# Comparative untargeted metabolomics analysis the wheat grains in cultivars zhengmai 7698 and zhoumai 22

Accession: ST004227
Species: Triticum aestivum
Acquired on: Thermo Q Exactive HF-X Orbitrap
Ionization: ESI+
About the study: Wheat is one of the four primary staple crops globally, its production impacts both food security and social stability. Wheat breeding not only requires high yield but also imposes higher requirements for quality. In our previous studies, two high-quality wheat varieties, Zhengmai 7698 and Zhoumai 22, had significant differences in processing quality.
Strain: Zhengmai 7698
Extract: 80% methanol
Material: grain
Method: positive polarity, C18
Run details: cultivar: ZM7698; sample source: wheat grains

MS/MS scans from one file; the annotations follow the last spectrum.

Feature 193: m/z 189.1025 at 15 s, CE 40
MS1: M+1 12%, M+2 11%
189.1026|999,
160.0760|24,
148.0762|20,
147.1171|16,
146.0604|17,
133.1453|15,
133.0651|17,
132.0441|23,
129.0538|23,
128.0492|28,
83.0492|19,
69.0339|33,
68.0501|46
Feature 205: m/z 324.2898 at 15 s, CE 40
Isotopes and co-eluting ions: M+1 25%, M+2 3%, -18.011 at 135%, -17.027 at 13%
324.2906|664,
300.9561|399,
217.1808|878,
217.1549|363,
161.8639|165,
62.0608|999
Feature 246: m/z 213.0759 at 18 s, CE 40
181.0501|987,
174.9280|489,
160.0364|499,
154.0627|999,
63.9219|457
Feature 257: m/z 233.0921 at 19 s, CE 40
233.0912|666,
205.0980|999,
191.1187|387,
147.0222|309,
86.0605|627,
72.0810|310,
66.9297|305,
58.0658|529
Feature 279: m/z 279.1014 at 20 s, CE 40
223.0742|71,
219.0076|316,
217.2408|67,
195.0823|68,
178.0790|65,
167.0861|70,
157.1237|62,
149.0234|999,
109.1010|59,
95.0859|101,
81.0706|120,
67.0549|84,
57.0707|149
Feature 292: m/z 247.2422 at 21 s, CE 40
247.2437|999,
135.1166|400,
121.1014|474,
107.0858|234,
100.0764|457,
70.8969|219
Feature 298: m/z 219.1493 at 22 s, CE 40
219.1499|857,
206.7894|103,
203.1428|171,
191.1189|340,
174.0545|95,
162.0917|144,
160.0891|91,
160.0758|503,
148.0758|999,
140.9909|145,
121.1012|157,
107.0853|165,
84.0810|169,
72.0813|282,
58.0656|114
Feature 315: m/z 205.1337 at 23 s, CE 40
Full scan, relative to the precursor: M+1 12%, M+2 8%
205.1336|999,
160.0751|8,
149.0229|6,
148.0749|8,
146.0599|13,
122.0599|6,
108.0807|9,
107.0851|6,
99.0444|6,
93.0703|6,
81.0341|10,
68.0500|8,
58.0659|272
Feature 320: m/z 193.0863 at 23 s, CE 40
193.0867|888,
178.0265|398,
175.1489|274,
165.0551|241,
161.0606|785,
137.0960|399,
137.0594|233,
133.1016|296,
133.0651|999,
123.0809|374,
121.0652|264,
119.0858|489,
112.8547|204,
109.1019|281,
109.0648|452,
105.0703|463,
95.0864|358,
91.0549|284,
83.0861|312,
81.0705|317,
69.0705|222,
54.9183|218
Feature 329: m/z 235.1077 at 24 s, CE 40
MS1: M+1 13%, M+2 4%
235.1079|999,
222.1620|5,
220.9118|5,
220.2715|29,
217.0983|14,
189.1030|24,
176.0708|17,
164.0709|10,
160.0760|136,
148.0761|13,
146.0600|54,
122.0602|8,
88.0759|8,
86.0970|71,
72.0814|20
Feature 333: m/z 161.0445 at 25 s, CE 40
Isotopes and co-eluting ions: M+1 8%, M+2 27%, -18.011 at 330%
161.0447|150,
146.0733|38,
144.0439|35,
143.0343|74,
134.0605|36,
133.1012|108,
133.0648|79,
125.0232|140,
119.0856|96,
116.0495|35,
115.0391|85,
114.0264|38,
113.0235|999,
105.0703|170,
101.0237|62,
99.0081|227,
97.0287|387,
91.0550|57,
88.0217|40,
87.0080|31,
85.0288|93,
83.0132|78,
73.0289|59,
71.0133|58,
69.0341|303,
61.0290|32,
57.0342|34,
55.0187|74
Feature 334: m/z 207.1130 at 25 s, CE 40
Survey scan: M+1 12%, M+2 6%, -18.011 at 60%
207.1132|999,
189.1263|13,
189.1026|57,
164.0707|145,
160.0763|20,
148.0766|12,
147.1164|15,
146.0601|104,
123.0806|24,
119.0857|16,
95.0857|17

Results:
193 (189.1025): Tentative composition C11H13N2O+. Estimated probability 0.83.
Assigned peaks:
68.0501 C4H6N+
69.0339 C4H5O+
83.0492 C5H7O+
128.0492 C9H6N+ (loss of C2H7NO)
132.0441 C8H6NO+ (loss of C3H7N)
133.0651 C9H9O+ (loss of C2H4N2)
146.0604 C9H8NO+ (loss of C2H5N)
148.0762 C9H10NO+ (loss of C2H3N)
160.0760 C10H10NO+ (loss of CH3N)
189.1026 C11H13N2O+ (precursor)
205 (324.2898): N-acylethanolamine; NAE 18:2; C20H37NO2; [M+H]+.
Assigned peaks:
62.0608 C2H8NO+
324.2906 C20H38NO2+ (precursor)
246 (213.0759): Ion formula C10H13O5+; adduct and structure open. Estimated probability 0.93.
Structure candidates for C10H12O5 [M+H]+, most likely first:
0.41 Methyl syringate, COC(=O)c1cc(OC)c(O)c(OC)c1
0.06 COC(=O)c1cc(O)c(OC)c(OC)c1
0.05 3,4,5-Trimethoxybenzoic acid, COc1cc(C(=O)O)cc(OC)c1OC
0.48 other
Assigned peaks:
154.0627 C8H10O3+•
181.0501 C9H9O4+ (loss of CH4O)
257 (233.0921): Ion formula C12H13N2O3+; adduct and structure open. Estimated probability 0.99.
Structure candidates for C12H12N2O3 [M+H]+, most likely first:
0.12 O=C1c2ccccc2N=C(O)C2CC(O)CN12
0.08 O=C1C2COCCN2C(=O)N1c1ccccc1
0.80 other
Assigned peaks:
58.0658 C3H8N+
86.0605 C4H8NO+
205.0980 C11H13N2O2+ (loss of CO)
233.0912 C12H13N2O3+ (precursor)
279 (279.1014): Ion formula C18H15O3+; adduct and structure open. Estimated probability 0.98.
Assigned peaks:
67.0549 C5H7+
81.0706 C6H9+
149.0234 C8H5O3+
167.0861 C13H11+
292 (247.2422): Ion formula C18H31+; adduct and structure open. Estimated probability 0.91.
Assigned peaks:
107.0858 C8H11+
121.1014 C9H13+
135.1166 C10H15+
247.2437 C18H31+ (precursor)
298 (219.1493): Likely formula C13H18N2O ([M+H]+, ion C13H19N2O+). Estimated probability 0.92.
Structure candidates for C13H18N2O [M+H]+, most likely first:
0.10 CCN1CC2CC(C1)c1cccc(=O)n1C2
0.90 other
Assigned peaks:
58.0656 C3H8N+
72.0813 C4H10N+
84.0810 C5H10N+
107.0853 C8H11+
121.1012 C9H13+ (loss of C4H6N2O)
148.0758 C9H10NO+ (loss of C4H9N)
160.0758 C10H10NO+ (loss of C3H9N)
162.0917 C10H12NO+ (loss of C3H7N)
191.1189 C11H15N2O+ (loss of C2H4)
219.1499 C13H19N2O+ (precursor)
315 (205.1337): Likely formula C12H16N2O ([M+H]+, ion C12H17N2O+).
Structure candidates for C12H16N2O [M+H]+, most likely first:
0.48 N-Methylcytisine, CN1CC2CC(C1)c1cccc(=O)n1C2
0.52 other
Assigned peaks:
58.0659 C3H8N+
146.0599 C9H8NO+ (loss of C3H9N)
205.1336 C12H17N2O+ (precursor)
320 (193.0863): Ion formula C11H13O3+; adduct and structure open. Estimated probability 0.96.
Assigned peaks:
69.0705 C5H9+
81.0705 C6H9+
91.0549 C7H7+
95.0864 C7H11+ (loss of C4H2O3)
105.0703 C8H9+ (loss of C3H4O3)
109.0648 C7H9O+ (loss of C4H4O2)
109.1019 C8H13+ (loss of C3O3)
119.0858 C9H11+ (loss of C2H2O3)
121.0652 C8H9O+ (loss of C3H4O2)
123.0809 C8H11O+ (loss of C3H2O2)
133.0651 C9H9O+ (loss of C2H4O2)
137.0594 C8H9O2+ (loss of C3H4O)
137.0960 C9H13O+ (loss of C2O2)
161.0606 C10H9O2+ (loss of CH4O)
165.0551 C9H9O3+ (loss of C2H4)
193.0867 C11H13O3+ (precursor)
329 (235.1077): Likely formula C12H14N2O3 ([M+H]+, ion C12H15N2O3+).
Structure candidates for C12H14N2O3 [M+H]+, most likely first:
0.05 O=C(CO)NCCc1c[nH]c2ccc(O)cc12 (in silico)
0.03 O=C(O)N1CC2CC(C1)c1cccc(=O)n1C2 (in silico)
0.03 O=C(O)C1NCC2CC1Cn1c2cccc1=O (in silico)
0.89 other
Assigned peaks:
72.0814 C4H10N+
88.0759 C4H10NO+
122.0602 C7H8NO+
146.0600 C9H8NO+ (loss of C3H7NO2)
148.0761 C9H10NO+ (loss of C3H5NO2)
160.0760 C10H10NO+ (loss of C2H5NO2)
164.0709 C9H10NO2+ (loss of C3H5NO)
176.0708 C10H10NO2+ (loss of C2H5NO)
189.1030 C11H13N2O+ (loss of CH2O2)
217.0983 C12H13N2O2+ (loss of H2O)
235.1079 C12H15N2O3+ (precursor)
333 (161.0445): Ion formula C6H9O5+; adduct and structure open.
Structure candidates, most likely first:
0.23 Glucono-1,5-lactone, O=C1OC(CO)C(O)C(O)C1O as [M+H-H2O]+
0.11 ribo-Hexos-3-ulose, O=CC(O)C(=O)C(O)C(O)CO as [M+H-H2O]+
0.09 3-dehydrolevoglucosan, O=C1C(O)C2COC(O2)C1O as [M+H]+
0.05 Gluconic acid, O=C(O)C(O)C(O)C(O)C(O)CO as [M+H-2H2O]+
0.52 other
Assigned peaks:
55.0187 C3H3O+
69.0341 C4H5O+ (loss of C2H4O4)
71.0133 C3H3O2+ (loss of C3H6O3)
73.0289 C3H5O2+ (loss of C3H4O3)
83.0132 C4H3O2+ (loss of C2H6O3)
85.0288 C4H5O2+ (loss of C2H4O3)
97.0287 C5H5O2+ (loss of CH2O2 + H2O)
99.0081 C4H3O3+ (loss of C2H6O2)
101.0237 C4H5O3+ (loss of C2H4O2)
113.0235 C5H5O3+ (loss of CH4O2)
115.0391 C5H7O3+ (loss of CH2O2)
125.0232 C6H5O3+ (loss of 2 H2O)
143.0343 C6H7O4+ (loss of H2O)
161.0447 C6H9O5+ (precursor)
334 (207.1130): Likely formula C11H14N2O2 ([M+H]+, ion C11H15N2O2+).
Assigned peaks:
95.0857 C7H11+
119.0857 C9H11+ (loss of C2H4N2O2)
123.0806 C8H11O+ (loss of C3H4N2O)
146.0601 C9H8NO+ (loss of C2H7NO)
148.0766 C9H10NO+ (loss of C2H5NO)
160.0763 C10H10NO+ (loss of CH5NO)
164.0707 C9H10NO2+ (loss of C2H5N)
189.1026 C11H13N2O+ (loss of H2O)
207.1132 C11H15N2O2+ (precursor)
